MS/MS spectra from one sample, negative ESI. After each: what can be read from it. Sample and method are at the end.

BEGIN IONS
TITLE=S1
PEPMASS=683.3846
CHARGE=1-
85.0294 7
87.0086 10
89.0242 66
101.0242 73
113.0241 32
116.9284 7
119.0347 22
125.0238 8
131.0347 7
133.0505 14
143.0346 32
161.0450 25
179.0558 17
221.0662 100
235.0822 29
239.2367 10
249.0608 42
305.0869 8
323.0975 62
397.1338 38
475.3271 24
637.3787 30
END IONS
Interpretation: Ion formula C32H59O15-; adduct and structure open. Retention time: 5.8 min. Energy setting: 30.
Assigned peaks: 637.3787 C31H57O13-; 475.3271 C25H47O8-; 397.1338 C15H25O12-; 323.0975 C12H19O10-; 305.0869 C12H17O9-; 249.0608 C9H13O8-; 239.2367 C16H31O-; 235.0822 C9H15O7-; 221.0662 C8H13O7-; 179.0558 C6H11O6-; 161.0450 C6H9O5-; 143.0346 C6H7O4-; 133.0505 C5H9O4-; 131.0347 C5H7O4-; 125.0238 C6H5O3-; 119.0347 C4H7O4-; 113.0241 C5H5O3-; 101.0242 C4H5O3-; 89.0242 C3H5O3-; 87.0086 C3H3O3-; 85.0294 C4H5O2-

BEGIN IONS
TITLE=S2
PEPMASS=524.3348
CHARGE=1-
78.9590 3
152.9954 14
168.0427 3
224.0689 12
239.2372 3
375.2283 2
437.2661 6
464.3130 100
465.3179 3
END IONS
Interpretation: Ion formula C25H51NO8P-; adduct and structure open. Likely class: Glycerophospholipids. Retention time: 5.8 min. Energy setting: 30.
Assigned peaks: 464.3130 C23H47NO6P-; 437.2661 C21H42O7P-; 224.0689 C7H15NO5P-; 152.9954 C3H6O5P-

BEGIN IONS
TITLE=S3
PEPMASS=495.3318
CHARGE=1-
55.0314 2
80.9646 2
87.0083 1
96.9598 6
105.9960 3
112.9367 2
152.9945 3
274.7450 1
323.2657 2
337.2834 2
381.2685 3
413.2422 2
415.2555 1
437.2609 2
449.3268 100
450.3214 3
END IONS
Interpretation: Ion formula C28H47O7-; adduct and structure open. Retention time: 5.2 min. Energy setting: 30.
Assigned peaks: 449.3268 C27H45O5-

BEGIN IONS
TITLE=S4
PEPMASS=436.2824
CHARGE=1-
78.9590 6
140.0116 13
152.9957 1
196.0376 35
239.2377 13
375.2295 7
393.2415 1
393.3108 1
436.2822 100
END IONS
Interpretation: Ion formula C21H43NO6P-; adduct and structure open. Retention time: 5.8 min. Energy setting: 30.
Assigned peaks: 436.2822 C21H43NO6P- (precursor); 375.2295 C19H36O5P-; 239.2377 C16H31O-; 196.0376 C5H11NO5P-; 140.0116 C2H7NO4P-; 78.9590 O3P-

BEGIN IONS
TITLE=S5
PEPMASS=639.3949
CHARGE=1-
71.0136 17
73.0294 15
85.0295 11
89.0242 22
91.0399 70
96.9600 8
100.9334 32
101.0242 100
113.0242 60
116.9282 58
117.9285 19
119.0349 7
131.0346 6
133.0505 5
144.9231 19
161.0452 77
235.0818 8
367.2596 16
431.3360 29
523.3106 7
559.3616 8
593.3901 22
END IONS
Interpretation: Ion formula C31H59O13-; adduct and structure open. Retention time: 5.8 min. Energy setting: 30.
Assigned peaks: 593.3901 C30H57O11-; 523.3106 C25H47O11-; 431.3360 C24H47O6-; 235.0818 C9H15O7-; 161.0452 C6H9O5-; 133.0505 C5H9O4-; 131.0346 C5H7O4-; 119.0349 C4H7O4-; 113.0242 C5H5O3-; 101.0242 C4H5O3-; 91.0399 C3H7O3-; 89.0242 C3H5O3-; 85.0295 C4H5O2-; 73.0294 C3H5O2-; 71.0136 C3H3O2-

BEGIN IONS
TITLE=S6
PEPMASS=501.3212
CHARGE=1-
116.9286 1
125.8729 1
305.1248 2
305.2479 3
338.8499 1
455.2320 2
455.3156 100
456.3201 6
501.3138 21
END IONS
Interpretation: Ion formula C30H45O6-; adduct and structure open. Retention time: 5.6 min. Energy setting: 30.
Assigned peaks: 455.3156 C29H43O4-

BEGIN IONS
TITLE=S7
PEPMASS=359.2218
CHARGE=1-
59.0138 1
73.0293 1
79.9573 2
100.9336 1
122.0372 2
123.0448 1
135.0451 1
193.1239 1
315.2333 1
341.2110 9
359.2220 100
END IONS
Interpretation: C22H31O4-; most likely C22H32O4 as [M-H]-. No structure assigned. Retention time: 5.4 min. Energy setting: 30.
Assigned peaks: 359.2220 C22H31O4- (precursor); 341.2110 C22H29O3-; 193.1239 C12H17O2-; 135.0451 C8H7O2-; 123.0448 C7H7O2-; 122.0372 C7H6O2-•; 73.0293 C3H5O2-; 59.0138 C2H3O2-

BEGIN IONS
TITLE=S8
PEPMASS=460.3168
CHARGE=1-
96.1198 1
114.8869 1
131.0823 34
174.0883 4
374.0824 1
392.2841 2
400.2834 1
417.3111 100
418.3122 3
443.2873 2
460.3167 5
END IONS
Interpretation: C26H42N3O4-; most likely C26H43N3O4 as [M-H]-. No structure assigned. Likely class: Carboxylic acids and derivatives. Retention time: 5.7 min. Energy setting: 30.
Assigned peaks: 460.3167 C26H42N3O4- (precursor); 417.3111 C25H41N2O3-; 131.0823 C5H11N2O2-

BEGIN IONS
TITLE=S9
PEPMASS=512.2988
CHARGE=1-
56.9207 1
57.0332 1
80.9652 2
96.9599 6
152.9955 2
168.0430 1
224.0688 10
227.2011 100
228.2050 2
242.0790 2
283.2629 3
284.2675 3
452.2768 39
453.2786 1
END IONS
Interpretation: lysophosphatidylcholine; LPC 14:0; C22H46NO7P; [M+HCOO]-. Branching and the place of the chain on the backbone are not determined. Retention time: 5.2 min. Energy setting: 30.
Assigned peaks: 452.2768 C21H43NO7P-; 227.2011 C14H27O2-; 224.0688 C7H15NO5P-

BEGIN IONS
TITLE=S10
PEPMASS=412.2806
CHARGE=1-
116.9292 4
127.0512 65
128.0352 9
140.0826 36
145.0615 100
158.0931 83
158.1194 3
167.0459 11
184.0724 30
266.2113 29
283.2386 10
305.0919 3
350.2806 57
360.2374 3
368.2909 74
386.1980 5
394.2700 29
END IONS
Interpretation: Ion formula probably C21H38N3O5-. This ion alone may not settle the call. Retention time: 5.4 min. Energy setting: 30.
Assigned peaks: 394.2700 C21H36N3O4-; 368.2909 C20H38N3O3-; 350.2806 C20H36N3O2-; 283.2386 C16H31N2O2-; 266.2113 C16H28NO2-; 184.0724 C7H10N3O3-; 167.0459 C7H7N2O3-; 158.0931 C6H12N3O2-; 145.0615 C5H9N2O3-; 140.0826 C6H10N3O-; 128.0352 C5H6NO3-; 127.0512 C5H7N2O2-

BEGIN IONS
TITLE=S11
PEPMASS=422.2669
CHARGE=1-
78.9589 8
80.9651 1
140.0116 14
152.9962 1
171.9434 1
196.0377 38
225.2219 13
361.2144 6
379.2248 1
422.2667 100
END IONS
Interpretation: Ion formula C20H41NO6P-; adduct and structure open. Retention time: 5.6 min. Energy setting: 30.
Assigned peaks: 422.2667 C20H41NO6P- (precursor); 361.2144 C18H34O5P-; 225.2219 C15H29O-; 196.0377 C5H11NO5P-; 140.0116 C2H7NO4P-; 78.9589 O3P-

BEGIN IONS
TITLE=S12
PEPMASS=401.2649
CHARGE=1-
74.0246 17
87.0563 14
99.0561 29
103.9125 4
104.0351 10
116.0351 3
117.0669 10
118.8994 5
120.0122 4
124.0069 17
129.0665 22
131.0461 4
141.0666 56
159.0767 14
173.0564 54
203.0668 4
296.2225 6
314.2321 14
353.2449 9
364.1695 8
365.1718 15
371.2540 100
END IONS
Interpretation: C20H37N2O6-; most likely C20H38N2O6 as [M-H]-. No structure assigned. Likely class: Carboxylic acids and derivatives. Retention time: 5.3 min. Energy setting: 30.
Assigned peaks: 371.2540 C19H35N2O5-; 314.2321 C17H32NO4-; 296.2225 C17H30NO3-; 203.0668 C7H11N2O5-; 173.0564 C6H9N2O4-; 159.0767 C6H11N2O3-; 141.0666 C6H9N2O2-; 129.0665 C5H9N2O2-; 117.0669 C4H9N2O2-; 104.0351 C3H6NO3-; 99.0561 C4H7N2O-; 87.0563 C3H7N2O-; 74.0246 C2H4NO2-
Possible structures for C20H38N2O6 [M-H]- (probability): 0.12 CCCCCCCCCCCCC(O)CC(=O)NCC(=O)NC(CO)C(=O)O (in silico); 0.03 CC(C)CCCCCCCCCC(O)CC(=O)NCC(=O)NC(CO)C(=O)O (in silico); 0.85 none of these

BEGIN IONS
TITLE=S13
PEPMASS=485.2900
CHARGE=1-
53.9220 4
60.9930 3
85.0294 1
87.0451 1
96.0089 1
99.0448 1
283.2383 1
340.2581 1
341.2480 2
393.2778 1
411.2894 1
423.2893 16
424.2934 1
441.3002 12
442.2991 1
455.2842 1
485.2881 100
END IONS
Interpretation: Ion formula C29H41O6-; adduct and structure open. Retention time: 5.2 min. Energy setting: 30.
Assigned peaks: 485.2881 C29H41O6- (precursor); 441.3002 C28H41O4-; 423.2893 C28H39O3-; 411.2894 C27H39O3-; 341.2480 C23H33O2-; 60.9930 CHO3-

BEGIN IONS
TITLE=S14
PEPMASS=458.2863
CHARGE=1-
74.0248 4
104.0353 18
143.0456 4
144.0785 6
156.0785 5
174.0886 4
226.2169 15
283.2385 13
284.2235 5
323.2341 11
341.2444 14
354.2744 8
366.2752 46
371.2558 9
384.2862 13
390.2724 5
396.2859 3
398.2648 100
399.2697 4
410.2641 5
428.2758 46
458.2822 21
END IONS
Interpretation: Ion formula C22H40N3O7-; adduct and structure open. Retention time: 5.3 min. Energy setting: 30.
Assigned peaks: 458.2822 C22H40N3O7- (precursor); 428.2758 C21H38N3O6-; 410.2641 C21H36N3O5-; 398.2648 C20H36N3O5-; 384.2862 C20H38N3O4-; 366.2752 C20H36N3O3-; 354.2744 C19H36N3O3-; 341.2444 C18H33N2O4-; 323.2341 C18H31N2O3-; 284.2235 C16H30NO3-; 283.2385 C16H31N2O2-; 226.2169 C14H28NO-; 104.0353 C3H6NO3-

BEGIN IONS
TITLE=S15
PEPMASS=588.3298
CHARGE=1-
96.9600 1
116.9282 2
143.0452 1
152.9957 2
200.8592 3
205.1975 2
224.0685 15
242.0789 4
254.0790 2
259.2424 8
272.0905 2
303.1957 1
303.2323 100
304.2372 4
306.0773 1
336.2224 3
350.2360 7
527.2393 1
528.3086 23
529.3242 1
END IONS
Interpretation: lysophosphatidylcholine; LPC 20:4; C28H50NO7P; [M+HCOO]-. Retention time: 5.5 min. Energy setting: 30.
Assigned peaks: 528.3086 C27H47NO7P-; 303.2323 C20H31O2-; 259.2424 C19H31-; 242.0789 C7H17NO6P-; 224.0685 C7H15NO5P-

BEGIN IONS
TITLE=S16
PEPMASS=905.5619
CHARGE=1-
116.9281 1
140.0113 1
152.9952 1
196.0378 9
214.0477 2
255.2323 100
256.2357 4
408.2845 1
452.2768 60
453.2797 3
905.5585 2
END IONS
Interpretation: Ion formula C42H87N2O14P2-; adduct and structure open. Retention time: 5.7 min. Energy setting: 30.
Assigned peaks: 905.5585 C42H87N2O14P2- (precursor); 452.2768 C21H43NO7P-; 255.2323 C16H31O2-; 196.0378 C5H11NO5P-

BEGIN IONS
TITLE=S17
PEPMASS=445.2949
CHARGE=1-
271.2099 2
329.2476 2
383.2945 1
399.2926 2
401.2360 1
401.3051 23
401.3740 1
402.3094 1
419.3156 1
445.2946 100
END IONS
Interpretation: C27H41O5-; most likely C27H42O5 as [M-H]-. No structure assigned. Retention time: 5.4 min. Energy setting: 30.
Assigned peaks: 445.2946 C27H41O5- (precursor); 401.3051 C26H41O3-; 383.2945 C26H39O2-; 329.2476 C22H33O2-

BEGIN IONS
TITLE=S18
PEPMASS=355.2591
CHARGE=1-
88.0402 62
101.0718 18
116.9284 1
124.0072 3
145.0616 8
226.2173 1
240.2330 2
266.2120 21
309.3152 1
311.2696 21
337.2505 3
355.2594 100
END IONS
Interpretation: Ion formula C19H35N2O4-; adduct and structure open. Retention time: 5.7 min. Energy setting: 30.
Assigned peaks: 355.2594 C19H35N2O4- (precursor); 311.2696 C18H35N2O2-; 266.2120 C16H28NO2-; 145.0616 C5H9N2O3-; 101.0718 C4H9N2O-; 88.0402 C3H6NO2-

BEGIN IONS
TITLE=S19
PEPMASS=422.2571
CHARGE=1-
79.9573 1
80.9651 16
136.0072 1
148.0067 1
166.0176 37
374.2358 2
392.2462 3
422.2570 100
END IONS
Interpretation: Ion formula C20H40NO6S-; adduct and structure open. Retention time: 5.5 min. Energy setting: 30.
Assigned peaks: 422.2570 C20H40NO6S- (precursor); 392.2462 C19H38NO5S-; 374.2358 C19H36NO4S-; 166.0176 C4H8NO4S-; 80.9651 HO3S-

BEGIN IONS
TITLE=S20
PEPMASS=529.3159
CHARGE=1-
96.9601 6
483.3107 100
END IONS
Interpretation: Ion formula C31H45O7-; adduct and structure open. Retention time: 5.3 min. Energy setting: 30.
Assigned peaks: 483.3107 C30H43O5-

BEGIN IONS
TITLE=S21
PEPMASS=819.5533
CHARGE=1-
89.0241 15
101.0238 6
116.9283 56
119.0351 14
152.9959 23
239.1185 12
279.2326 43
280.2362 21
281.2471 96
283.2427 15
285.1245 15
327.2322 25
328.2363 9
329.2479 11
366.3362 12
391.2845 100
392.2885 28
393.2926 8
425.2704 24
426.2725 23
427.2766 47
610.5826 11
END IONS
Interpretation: Ion formula C48H80ClO8-; adduct and structure open. This ion alone may not settle the call. Retention time: 5.5 min. Energy setting: 30.
Assigned peaks: 427.2766 C28H40ClO-; 391.2845 C24H39O4-; 329.2479 C22H33O2-; 327.2322 C22H31O2-; 283.2427 C21H31-; 281.2471 C18H33O2-; 279.2326 C18H31O2-; 152.9959 C4H6ClO4-; 119.0351 C4H7O4-; 101.0238 C4H5O3-; 89.0241 C3H5O3-

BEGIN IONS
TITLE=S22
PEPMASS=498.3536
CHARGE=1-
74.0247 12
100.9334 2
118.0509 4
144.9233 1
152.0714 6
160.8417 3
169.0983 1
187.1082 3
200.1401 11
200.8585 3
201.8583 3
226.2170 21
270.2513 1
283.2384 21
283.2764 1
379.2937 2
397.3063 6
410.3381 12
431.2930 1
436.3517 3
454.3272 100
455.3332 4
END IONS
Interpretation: C26H48N3O6-; most likely C26H49N3O6 as [M-H]-. No structure assigned. Retention time: 5.8 min. Energy setting: 30.
Assigned peaks: 454.3272 C24H44N3O5-; 410.3381 C23H44N3O3-; 397.3063 C22H41N2O4-; 283.2384 C16H31N2O2-; 226.2170 C14H28NO-; 200.1401 C9H18N3O2-; 152.0714 C8H10NO2-; 74.0247 C2H4NO2-

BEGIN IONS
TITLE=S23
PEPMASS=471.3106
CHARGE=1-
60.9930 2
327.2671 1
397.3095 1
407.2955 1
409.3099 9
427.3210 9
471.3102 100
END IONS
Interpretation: Ion formula C29H43O5-; adduct and structure open. Retention time: 5.4 min. Energy setting: 30.
Assigned peaks: 471.3102 C29H43O5- (precursor); 427.3210 C28H43O3-; 409.3099 C28H41O2-; 407.2955 C28H39O2-; 397.3095 C27H41O2-; 60.9930 CHO3-

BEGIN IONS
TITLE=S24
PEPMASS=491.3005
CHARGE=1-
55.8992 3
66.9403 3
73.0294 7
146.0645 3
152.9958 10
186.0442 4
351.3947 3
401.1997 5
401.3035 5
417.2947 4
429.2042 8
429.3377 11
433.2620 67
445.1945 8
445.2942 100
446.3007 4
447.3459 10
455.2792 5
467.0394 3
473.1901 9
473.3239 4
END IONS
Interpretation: Ion formula C28H43O7-; adduct and structure open. This ion alone may not settle the call. Retention time: 5.4 min. Energy setting: 30.
Assigned peaks: 455.2792 C28H39O5-; 445.2942 C27H41O5-; 73.0294 C3H5O2-

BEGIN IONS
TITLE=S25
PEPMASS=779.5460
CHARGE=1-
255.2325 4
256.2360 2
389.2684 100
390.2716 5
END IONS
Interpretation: Ion formula C48H75O8-; adduct and structure open. Retention time: 5.3 min. Energy setting: 30.
Assigned peaks: 389.2684 C24H37O4-; 255.2325 C16H31O2-

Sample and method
Organism: Mus musculus
Mass spectrometer: Thermo Orbitrap Exploris 120
Study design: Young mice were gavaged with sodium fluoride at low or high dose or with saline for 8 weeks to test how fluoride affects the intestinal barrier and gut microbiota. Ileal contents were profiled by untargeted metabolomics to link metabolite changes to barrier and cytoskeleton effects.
Dose: 12 mg/kg
Treatment: sodium fluoride (gavage)
Time: 8 weeks
Extract: 80% methanol-water
Material: ileal contents
Strain: C57BL/6J
Dataset: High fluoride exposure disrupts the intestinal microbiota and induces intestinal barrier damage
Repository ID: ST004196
